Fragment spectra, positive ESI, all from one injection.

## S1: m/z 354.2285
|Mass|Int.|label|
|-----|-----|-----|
|60.081|242|C3H10N+|
|83.086|100|C6H11+|
|85.029|1000|C4H5O2+|
|91.054|132|C7H7+|
|97.101|361|C7H13+|
|105.070|257|C8H9+|
|125.096|677|C8H13O+|
|133.101|672|C10H13+|
|143.107|569|C8H15O2+|
|147.117|123|C11H15+|
|161.118|136|C8H17O3+|
|175.112|115|C12H15O+|
|336.217|139|C19H30NO4+ (loss of H2O)|
|354.228|856|precursor|
Which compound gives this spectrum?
Fragments are those of a acylcarnitine. Mass fits CAR 12:3;O, C19H31NO5, as [M+H]+. The places of the oxygens and of any double bond are not determined. RT = 151 s

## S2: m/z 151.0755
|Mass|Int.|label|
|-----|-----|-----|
|67.055|96|C5H7+ (loss of C4H4O2)|
|79.055|177|C6H7+ (loss of C3H4O2)|
|81.070|233|C6H9+ (loss of C3H2O2)|
|91.054|302|C7H7+ (loss of C2H4O2)|
|93.070|84|C7H9+ (loss of C2H2O2)|
|95.086|225|C7H11+ (loss of C2O2)|
|105.070|1000|C8H9+ (loss of CH2O2)|
|107.086|98|C8H11+ (loss of CO2)|
|109.065|374|C7H9O+ (loss of C2H2O)|
|110.060|247||
|123.081|280|C8H11O+ (loss of CO)|
|133.065|196|C9H9O+ (loss of H2O)|
|133.101|93||
|151.075|225|precursor|
Best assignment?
The ion is C9H11O2+. Possibly formed in the source. Confidence 1.00. RT = 134 s

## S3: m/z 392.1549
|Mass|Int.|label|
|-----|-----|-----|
|85.029|47|C4H5O2+|
|93.070|38||
|107.086|94|C8H11+|
|117.070|30||
|135.081|198|C9H11O+|
|149.024|84|C8H5O3+|
|153.091|51|C9H13O2+|
|163.076|1000|C10H11O2+|
|164.079|50||
|181.086|651|C10H13O3+|
|182.090|35||
|199.097|314|C10H15O4+|
Best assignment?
Likely formula C16H22O10 ([M+NH4]+, ion C16H26NO10+). Confidence 0.99. RT = 145 s.
Chance of each structure for C16H22O10 [M+NH4]+: CC(=CC1C(C(=O)OC2OC(C(=O)O)C(O)C(O)C2O)C1(C)C)C(=O)O 0.13; none of these 0.87

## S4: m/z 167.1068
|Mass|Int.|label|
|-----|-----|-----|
|57.034|143|C3H5O+|
|67.055|73|C5H7+|
|79.055|281|C6H7+ (loss of C4H8O2)|
|84.960|95||
|93.070|327|C7H9+ (loss of C3H6O2)|
|95.049|84|C6H7O+ (loss of C4H8O)|
|97.065|78|C6H9O+ (loss of C4H6O)|
|105.070|149|C8H9+ (loss of C2H6O2)|
|107.086|1000|C8H11+ (loss of C2H4O2)|
|121.101|380|C9H13+ (loss of CH2O2)|
|131.086|97|C10H11+ (loss of 2 H2O)|
|139.075|147|C8H11O2+ (loss of C2H4)|
|149.096|488|C10H13O+ (loss of H2O)|
|167.107|165|precursor|
Identity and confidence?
The ion is C10H15O2+. Possibly formed in the source. Confidence 1.00. RT = 129 s

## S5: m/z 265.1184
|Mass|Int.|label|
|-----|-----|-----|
|83.061|43|C4H7N2+|
|84.045|197|C4H6NO+|
|85.029|88||
|91.054|154|C7H7+ benzyl/tropylium|
|101.071|37|C4H9N2O+|
|129.066|129|C5H9N2O2+|
|130.050|1000|C5H8NO3+|
|136.076|154|C8H10NO+|
|147.077|117|C5H11N2O3+|
What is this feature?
Level 2: Phenylacetylglutamine | C13H16N2O4 | [M+H]+ | NC(=O)CCC(NC(=O)Cc1ccccc1)C(=O)O. Class: Carboxylic acids and derivatives. RT = 117 s

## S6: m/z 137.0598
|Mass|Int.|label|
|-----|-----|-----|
|55.018|86|C3H3O+ (loss of C5H6O)|
|67.055|279|C5H7+ (loss of C3H2O2)|
|79.055|491|C6H7+ (loss of C2H2O2)|
|81.034|114|C5H5O+ (loss of C3H4O)|
|81.070|1000|C6H9+ (loss of C2O2)|
|82.073|42||
|91.054|553|C7H7+ (loss of CH2O2)|
|92.058|51||
|93.070|91|C7H9+ (loss of CO2)|
|95.049|184|C6H7O+ (loss of C2H2O)|
|95.086|121||
|109.065|627|C7H9O+ (loss of CO)|
|119.049|114|C8H7O+ (loss of H2O)|
|137.060|855|precursor|
What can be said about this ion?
The ion is C8H9O2+. Confidence 1.00. RT = 133 s

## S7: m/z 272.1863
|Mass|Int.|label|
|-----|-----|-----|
|60.081|64|C3H10N+|
|83.086|32||
|84.081|33||
|85.029|1000|C4H5O2+|
|97.101|38||
|111.081|148|C7H11O+|
|129.066|57||
|129.091|56|C7H13O2+|
|130.050|96|C5H8NO3+|
|147.077|79||
|213.112|258|C11H17O4+ (loss of C3H9N)|
|272.186|393|precursor|
What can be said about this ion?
CAR 7:1, C14H25NO4, [M+H]+; acylcarnitine by its class-specific fragments. RT = 148 s

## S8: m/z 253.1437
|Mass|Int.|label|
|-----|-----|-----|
|69.070|504|C5H9+|
|81.070|283|C6H9+|
|95.086|237|C7H11+|
|123.081|599|C8H11O+|
|135.081|253|C9H11O+|
|137.060|293|C8H9O2+|
|171.117|320|C13H15+ (loss of CH6O4)|
|175.112|291|C12H15O+ (loss of C2H6O3)|
|189.094|256||
|189.128|504|C13H17O+ (loss of CH2O2 + H2O)|
|193.123|247|C12H17O2+ (loss of C2H4O2)|
|217.123|623|C14H17O2+ (loss of 2 H2O)|
|235.133|1000|C14H19O3+ (loss of H2O)|
|253.143|331|precursor|
Best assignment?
The ion is C14H21O4+. Confidence 1.00. RT = 151 s

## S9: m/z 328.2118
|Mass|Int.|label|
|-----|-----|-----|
|60.081|211|C3H10N+|
|79.055|82|C6H7+|
|81.070|137|C6H9+|
|85.029|769|C4H5O2+|
|93.070|90|C7H9+|
|107.086|377|C8H11+|
|109.065|75|C7H9O+|
|121.101|199|C9H13+|
|123.117|104|C9H15+|
|125.096|95|C8H13O+|
|131.086|88|C10H11+|
|149.096|342|C10H13O+|
|167.107|203|C10H15O2+|
|328.212|1000|precursor|
Which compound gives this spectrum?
acylcarnitine; CAR 10:2;O; C17H29NO5; [M+H]+. The places of the oxygens and of any double bond are not determined. RT = 137 s

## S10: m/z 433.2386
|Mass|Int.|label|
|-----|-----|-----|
|60.081|178|C3H10N+|
|81.070|94|C6H9+|
|85.029|1000|C4H5O2+|
|107.086|52|C8H11+|
|109.101|56|C8H13+|
|123.117|98|C9H15+|
|130.087|101|C6H12NO2+|
|144.102|159|C7H14NO2+|
|151.112|166|C10H15O+|
|169.123|146|C10H17O2+|
|221.154|58|C14H21O2+|
|230.122|78|C11H20NO2S+|
|253.144|417|C14H21O4+|
|433.238|847|precursor|
Which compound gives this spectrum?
Likely formula C20H36N2O6S ([M+H]+, ion C20H37N2O6S+). Confidence 0.90. RT = 143 s.
Chance of each structure for C20H36N2O6S [M+H]+: CCCCCC=CC(CC(=O)OC(CC(=O)[O-])C[N+](C)(C)C)SCC(N)C(=O)O (in silico) 0.14; CCCCCC=CC(CC(=O)OC(CCC(=O)[O-])[N+](C)(C)C)SCC(N)C(=O)O (in silico) 0.03; none of these 0.83

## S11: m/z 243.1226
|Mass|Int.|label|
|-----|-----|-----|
|69.070|664|C5H9+|
|109.029|281|C6H5O2+|
|119.086|490|C9H11+|
|125.060|1000|C7H9O2+|
|130.050|928||
|133.101|332|C10H13+|
|143.070|581|C7H11O3+|
|161.096|716|C11H13O+ (loss of CH6O4)|
|165.091|366|C10H13O2+ (loss of C2H6O3)|
|179.107|574|C11H15O2+ (loss of CH2O2 + H2O)|
|183.102|258|C10H15O3+ (loss of C2H4O2)|
|189.091|441|C12H13O2+ (loss of 3 H2O)|
|207.102|506|C12H15O3+ (loss of 2 H2O)|
|225.112|863|C12H17O4+ (loss of H2O)|
What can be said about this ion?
The ion is C12H19O5+. Confidence 1.00. RT = 133 s

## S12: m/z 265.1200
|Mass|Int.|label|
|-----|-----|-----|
|83.061|41|C4H7N2+|
|84.045|204|C4H6NO+|
|91.054|156|C7H7+ benzyl/tropylium|
|101.071|33|C4H9N2O+|
|120.081|57||
|129.066|132|C5H9N2O2+|
|130.050|1000|C5H8NO3+|
|136.076|162|C8H10NO+|
|147.077|117|C5H11N2O3+|
|151.076|97||
Annotation?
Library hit: Phenylacetylglutamine; C13H16N2O4; [M+H]+; NC(=O)CCC(NC(=O)Cc1ccccc1)C(=O)O. A positional isomer or stereoisomer could give the same spectrum. Class: Organic acids and derivatives / Carboxylic acids and derivatives. RT = 144 s

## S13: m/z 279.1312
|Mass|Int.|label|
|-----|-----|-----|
|110.071|104||
|120.081|26|C8H10N+|
|123.053|45|C4H8N2NaO+|
|130.050|28|C5H8NO3+|
|144.066|59|C6H10NO3+|
|151.048|139|C5H8N2NaO2+|
|152.032|151|C5H7NNaO3+|
|156.077|66||
|165.091|62|C10H13O2+|
|169.059|162|C5H10N2NaO3+|
|225.112|46|C12H17O4+ (loss of H3N2Na)|
|243.122|38||
|262.105|158|C12H17NNaO4+ (loss of NH3)|
|279.131|1000|precursor|
Best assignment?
Likely formula C12H20N2O4 ([M+Na]+, ion C12H20N2NaO4+). Likely class: Carboxylic acids and derivatives. Confidence 0.93. RT = 133 s.
Chance of each structure for C12H20N2O4 [M+Na]+: 5-amino-2-(hept-2-enoylamino)-5-oxopentanoic acid, CCCCC=CC(=O)NC(CCC(N)=O)C(=O)O (in silico) 0.12; N(2)-[(2E)-3-methylhex-2-enoyl]-glutamine, CCCC(C)=CC(=O)NC(CCC(N)=O)C(=O)O 0.04; none of these 0.84

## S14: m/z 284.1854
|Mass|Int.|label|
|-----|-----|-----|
|60.081|98|C3H10N+|
|85.029|1000|C4H5O2+|
|95.086|136|C7H11+|
|123.081|89|C8H11O+|
|225.113|128|C12H17O4+ (loss of C3H9N)|
|284.186|353|precursor|
Annotation?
Level 3: CAR 8:2 | C15H25NO4 | [M+H]+. RT = 150 s

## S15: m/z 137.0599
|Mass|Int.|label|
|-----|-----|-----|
|67.055|151|C5H7+ (loss of C3H2O2)|
|79.055|187|C6H7+ (loss of C2H2O2)|
|81.070|663|C6H9+ (loss of C2O2)|
|91.054|630|C7H7+ (loss of CH2O2)|
|92.058|72||
|93.070|121|C7H9+ (loss of CO2)|
|94.041|39||
|95.049|159|C6H7O+ (loss of C2H2O)|
|95.086|88||
|109.065|601|C7H9O+ (loss of CO)|
|119.049|96|C8H7O+ (loss of H2O)|
|120.045|175||
|122.036|146|C7H6O2+•|
|137.060|1000|precursor|
What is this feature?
The ion is C8H9O2+. Confidence 1.00. RT = 114 s

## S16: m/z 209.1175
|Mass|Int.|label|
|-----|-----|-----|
|67.055|149|C5H7+|
|79.055|183|C6H7+|
|91.054|125|C7H7+|
|107.049|295|C7H7O+|
|121.101|154|C9H13+ (loss of C3H4O3)|
|125.060|158|C7H9O2+ (loss of C5H8O)|
|131.086|281|C10H11+ (loss of C2H6O3)|
|145.101|467|C11H13+ (loss of CH2O2 + H2O)|
|149.096|440|C10H13O+ (loss of C2H4O2)|
|155.086|198|C12H11+ (loss of 3 H2O)|
|163.112|515|C11H15O+ (loss of CH2O2)|
|173.096|416|C12H13O+ (loss of 2 H2O)|
|191.107|1000|C12H15O2+ (loss of H2O)|
|209.117|329|precursor|
Best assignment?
The ion is C12H17O3+. Confidence 1.00. RT = 152 s

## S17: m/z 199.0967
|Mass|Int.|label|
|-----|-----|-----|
|79.055|159|C6H7+|
|91.054|217|C7H7+|
|93.070|643|C7H9+|
|107.049|150|C7H7O+ (loss of C3H8O3)|
|107.086|284|C8H11+ (loss of C2H4O4)|
|117.070|253|C9H9+ (loss of CH6O4)|
|121.065|221|C8H9O+ (loss of C2H6O3)|
|121.101|137|C9H13+ (loss of CH2O4)|
|125.096|107|C8H13O+ (loss of C2H2O3)|
|135.081|1000|C9H11O+ (loss of CH2O2 + H2O)|
|153.091|279|C9H13O2+ (loss of CH2O2)|
|163.076|681|C10H11O2+ (loss of 2 H2O)|
|181.086|208|C10H13O3+ (loss of H2O)|
|199.097|108|precursor|
Best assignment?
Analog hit: Alyxialactone | CC1C(O)CC2C(CO)C(=O)OCC12 | [M+H]+ | delta -2.0157 | -H2. 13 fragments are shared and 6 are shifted. So [M+H]+ of C10H14O4. The scaffold is a hypothesis. RT = 145 s

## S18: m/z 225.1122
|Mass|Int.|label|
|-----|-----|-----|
|85.029|500|C4H5O2+|
|91.054|210|C7H7+|
|105.070|257|C8H9+|
|111.044|409|C6H7O2+|
|119.086|502|C9H11+|
|133.101|289|C10H13+ (loss of C2H4O4)|
|143.086|189|C11H11+ (loss of CH6O4)|
|147.081|593|C10H11O+ (loss of C2H6O3)|
|161.096|1000|C11H13O+ (loss of CH2O2 + H2O)|
|165.091|415|C10H13O2+ (loss of C2H4O2)|
|179.107|371|C11H15O2+ (loss of CH2O2)|
|189.091|723|C12H13O2+ (loss of 2 H2O)|
|207.102|670|C12H15O3+ (loss of H2O)|
|225.111|656|precursor|
Best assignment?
The ion is C12H17O4+. Confidence 1.00. RT = 150 s

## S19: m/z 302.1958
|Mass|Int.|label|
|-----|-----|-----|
|60.081|150|C3H10N+|
|81.070|515|C6H9+|
|85.029|157|C4H5O2+|
|99.080|1000|C6H11O+|
|141.091|35||
|144.102|43|C7H14NO2+|
|145.050|42|C6H9O4+|
|159.102|52|C8H15O3+|
|243.123|103|C12H19O5+ (loss of C3H9N)|
|302.196|802|precursor|
What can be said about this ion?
Likely formula C15H27NO5 ([M+H]+, ion C15H28NO5+). Confidence 0.94. RT = 125 s.
Chance of each structure for C15H27NO5 [M+H]+: CC1CCCC(CC(=O)OC(CC(=O)[O-])C[N+](C)(C)C)O1 (in silico) 0.12; CCC1CCC(CC(=O)OC(CC(=O)[O-])C[N+](C)(C)C)O1 (in silico) 0.03; none of these 0.85

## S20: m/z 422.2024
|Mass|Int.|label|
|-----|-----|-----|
|93.070|86|C7H9+|
|97.065|87|C6H9O+|
|111.081|101|C7H11O+|
|131.086|97|C10H11+|
|133.101|547|C10H13+|
|135.081|91|C9H11O+|
|147.117|157|C11H15+|
|151.112|212|C10H15O+|
|169.123|306|C10H17O2+|
|170.060|147|C11H8NO+|
|175.112|365|C12H15O+|
|193.123|1000|C12H17O2+|
|211.133|726|C12H19O3+|
|229.144|326|C12H21O4+|
Annotation?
Ion formula probably C18H32NO10+. Confidence 0.59. RT = 149 s

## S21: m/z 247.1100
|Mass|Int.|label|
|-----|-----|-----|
|56.050|48|C3H6N+|
|60.081|56|C3H10N+|
|83.061|99|C4H7N2+|
|84.045|786|C4H6NO+|
|85.029|554|C4H5O2+|
|86.032|41||
|91.054|886|C7H7+|
|101.071|79|C4H9N2O+|
|102.055|81|C4H8NO2+|
|129.066|548|C5H9N2O2+|
|130.050|200|C5H8NO3+|
|136.076|1000|C8H10NO+|
|165.091|43|C10H13O2+ (loss of C3H2N2O)|
|187.097|90||
What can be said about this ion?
Likely formula C13H14N2O3 ([M+H]+, ion C13H15N2O3+). Confidence 0.92. RT = 111 s.
Chance of each structure: Phenylacetylglutamine, NC(=O)CCC(NC(=O)Cc1ccccc1)C(=O)O as [M+H-H2O]+ 0.08; Antineoplaston A10, O=C1CCC(NC(=O)Cc2ccccc2)C(=O)N1 as [M+H]+ 0.05; none of these 0.87

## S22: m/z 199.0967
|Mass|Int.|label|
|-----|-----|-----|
|79.055|139|C6H7+|
|85.029|74||
|91.054|221|C7H7+|
|93.070|493|C7H9+|
|107.049|195|C7H7O+ (loss of C3H8O3)|
|107.086|167|C8H11+ (loss of C2H4O4)|
|117.070|305|C9H9+ (loss of CH6O4)|
|121.065|213|C8H9O+ (loss of C2H6O3)|
|135.081|1000|C9H11O+ (loss of CH2O2 + H2O)|
|145.065|120|C10H9O+ (loss of 3 H2O)|
|153.091|147|C9H13O2+ (loss of CH2O2)|
|163.076|716|C10H11O2+ (loss of 2 H2O)|
|181.086|152|C10H13O3+ (loss of H2O)|
|199.097|147|precursor|
Which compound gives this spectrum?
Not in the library, but it fragments like Alyxialactone (CC1C(O)CC2C(CO)C(=O)OCC12) offset by -2.0157 = -H2. 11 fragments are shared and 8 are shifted. Ion C10H15O4+, neutral C10H14O4. The scaffold is a hypothesis. RT = 111 s

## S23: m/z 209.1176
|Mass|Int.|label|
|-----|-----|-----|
|107.049|336|C7H7O+|
|111.044|285|C6H7O2+ (loss of C6H10O)|
|125.060|307|C7H9O2+ (loss of C5H8O)|
|131.049|438|C9H7O+ (loss of C3H10O2)|
|131.086|455|C10H11+ (loss of C2H6O3)|
|135.044|647|C8H7O2+ (loss of C4H10O)|
|145.101|581|C11H13+ (loss of CH2O2 + H2O)|
|149.060|1000|C9H9O2+ (loss of C3H8O)|
|149.096|567|C10H13O+ (loss of C2H4O2)|
|162.055|671||
|163.112|624|C11H15O+ (loss of CH2O2)|
|173.096|330|C12H13O+ (loss of 2 H2O)|
|191.107|965|C12H15O2+ (loss of H2O)|
|209.116|490|precursor|
What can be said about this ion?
The ion is C12H17O3+. Confidence 0.91. RT = 114 s

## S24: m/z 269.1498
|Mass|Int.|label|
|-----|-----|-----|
|81.070|134|C6H9+|
|83.061|116|C4H7N2+|
|84.045|214|C4H6NO+|
|95.086|492|C7H11+|
|101.071|118|C4H9N2O+|
|123.081|697|C8H11O+|
|129.066|411|C5H9N2O2+|
|130.050|1000|C5H8NO3+|
|140.107|202|C8H14NO+|
|147.077|592|C5H11N2O3+|
|252.123|79|C13H18NO4+ (loss of NH3)|
|269.150|182|precursor|
Best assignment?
Likely formula C13H20N2O4 ([M+H]+, ion C13H21N2O4+). Likely class: Carboxylic acids and derivatives. Confidence 0.75. RT = 145 s

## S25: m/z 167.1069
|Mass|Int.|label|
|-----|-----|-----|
|57.034|60|C3H5O+|
|79.055|248|C6H7+ (loss of C4H8O2)|
|81.070|58|C6H9+ (loss of C4H6O2)|
|84.960|157||
|93.070|263|C7H9+ (loss of C3H6O2)|
|105.070|122|C8H9+ (loss of C2H6O2)|
|107.086|1000|C8H11+ (loss of C2H4O2)|
|109.065|134|C7H9O+ (loss of C3H6O)|
|121.101|338|C9H13+ (loss of CH2O2)|
|123.081|77|C8H11O+ (loss of C2H4O)|
|125.096|63|C8H13O+ (loss of C2H2O)|
|131.086|113|C10H11+ (loss of 2 H2O)|
|149.096|439|C10H13O+ (loss of H2O)|
|167.107|175|precursor|
Identity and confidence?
The ion is C10H15O2+. Confidence 1.00. RT = 119 s

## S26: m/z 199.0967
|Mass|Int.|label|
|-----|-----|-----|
|79.054|129|C6H7+|
|91.054|196|C7H7+|
|93.070|583|C7H9+|
|107.049|182|C7H7O+ (loss of C3H8O3)|
|107.086|169|C8H11+ (loss of C2H4O4)|
|117.070|247|C9H9+ (loss of CH6O4)|
|121.065|273|C8H9O+ (loss of C2H6O3)|
|135.081|1000|C9H11O+ (loss of CH2O2 + H2O)|
|139.075|349|C8H11O2+ (loss of C2H4O2)|
|153.091|236|C9H13O2+ (loss of CH2O2)|
|155.070|288|C8H11O3+ (loss of C2H4O)|
|163.076|575|C10H11O2+ (loss of 2 H2O)|
|181.086|205|C10H13O3+ (loss of H2O)|
|199.096|206|precursor|
Best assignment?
The ion is C10H15O4+. Confidence 1.00. RT = 124 s

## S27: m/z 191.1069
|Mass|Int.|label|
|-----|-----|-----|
|67.055|119|C5H7+|
|79.055|113|C6H7+|
|91.054|185|C7H7+|
|95.049|128|C6H7O+ (loss of C6H8O)|
|105.070|123|C8H9+ (loss of C4H6O2)|
|107.049|437|C7H7O+ (loss of C5H8O)|
|117.070|152|C9H9+ (loss of C3H6O2)|
|131.086|614|C10H11+ (loss of C2H4O2)|
|145.101|658|C11H13+ (loss of CH2O2)|
|155.086|240|C12H11+ (loss of 2 H2O)|
|163.076|393|C10H11O2+ (loss of C2H4)|
|163.112|440|C11H15O+ (loss of CO)|
|173.096|550|C12H13O+ (loss of H2O)|
|191.107|1000|precursor|
What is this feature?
The ion is C12H15O2+. Confidence 1.00. RT = 151 s

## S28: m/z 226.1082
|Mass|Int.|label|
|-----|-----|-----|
|55.018|61|C3H3O+|
|69.070|249|C5H9+|
|83.061|57||
|84.045|552|C4H6NO+|
|91.054|66|C7H7+|
|97.065|166|C6H9O+|
|102.055|144|C4H8NO2+|
|113.060|60|C6H9O2+|
|114.092|278|C6H12NO+|
|130.050|1000|C5H8NO3+ (loss of C6H8O)|
|151.039|53|C8H7O3+ (loss of C3H9NO)|
|161.096|61||
|162.091|360|C10H12NO+ (loss of CH2O2 + H2O)|
|191.107|62||
Identity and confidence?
The ion is C11H16NO4+. Likely class: Carboxylic acids and derivatives. Confidence 0.99. RT = 109 s

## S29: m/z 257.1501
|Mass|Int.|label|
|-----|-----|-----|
|55.055|68|C4H7+|
|83.061|74|C4H7N2+|
|83.086|129|C6H11+|
|84.045|200|C4H6NO+|
|101.071|70|C4H9N2O+|
|111.081|134|C7H11O+|
|128.107|129|C7H14NO+|
|129.066|240|C5H9N2O2+|
|130.050|1000|C5H8NO3+|
|147.077|255|C5H11N2O3+|
|240.123|61|C12H18NO4+ (loss of NH3)|
|257.150|92|precursor|
Identity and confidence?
Likely formula C12H20N2O4 ([M+H]+, ion C12H21N2O4+). Likely class: Carboxylic acids and derivatives. Confidence 0.74. RT = 142 s.
Chance of each structure for C12H20N2O4 [M+H]+: N(2)-[(2E)-3-methylhex-2-enoyl]-glutamine, CCCC(C)=CC(=O)NC(CCC(N)=O)C(=O)O 0.17; 5-amino-2-(hept-2-enoylamino)-5-oxopentanoic acid, CCCCC=CC(=O)NC(CCC(N)=O)C(=O)O (in silico) 0.06; none of these 0.77

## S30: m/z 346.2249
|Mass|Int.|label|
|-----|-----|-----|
|57.034|60|C3H5O+|
|60.081|202|C3H10N+|
|71.050|72|C4H7O+|
|79.055|78|C6H7+|
|85.029|691|C4H5O2+|
|93.070|74|C7H9+|
|97.065|65|C6H9O+|
|107.086|204|C8H11+|
|121.101|164|C9H13+|
|144.102|63|C7H14NO2+|
|149.096|175|C10H13O+|
|167.107|143|C10H15O2+|
|201.124|72||
|346.223|1000|precursor|
Which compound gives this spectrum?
Likely formula C17H31NO6 ([M+H]+, ion C17H32NO6+). Likely class: Fatty Acyls. Confidence 0.91. RT = 109 s

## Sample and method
Sample origin: Homo sapiens
Instrument: Q Exactive
Clinical group: healthy
Extract: methanol
Material: urine
Method: C18 positive ESI, Q Exactive
Title: Amerindians UrbanizationGradient
Repository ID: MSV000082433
